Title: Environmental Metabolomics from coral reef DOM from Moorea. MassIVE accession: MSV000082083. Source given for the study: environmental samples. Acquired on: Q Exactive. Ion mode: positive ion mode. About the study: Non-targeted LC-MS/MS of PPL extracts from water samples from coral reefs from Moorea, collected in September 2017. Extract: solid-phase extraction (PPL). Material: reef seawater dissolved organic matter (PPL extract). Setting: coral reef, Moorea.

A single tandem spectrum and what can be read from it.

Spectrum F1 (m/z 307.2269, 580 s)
DOMINANT (over 40%): 307.2259 [C19H31O3+ precursor]; 159.1171 [C12H15+]
INTERMEDIATE (10 to 40%): 289.1797; 275.2003 [C18H27O2+ loss of CH4O]; 257.1899 [C18H25O+ loss of CH6O2]; 215.1434; 211.1484 [C16H19+ loss of C3H12O3]; 197.1327; 187.1484 [C14H19+]; 157.1013 [C12H13+]; 145.1014 [C11H13+]; 131.0857 [C10H11+]; 123.0806 [C8H11O+]; 121.1013 [C9H13+]; 119.0858 [C9H11+]; 107.0857 [C8H11+]; 95.0857 [C7H11+]; 81.0702 [C6H9+]
What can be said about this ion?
Composition C19H31O3+; not identified further. (p = 1.00)
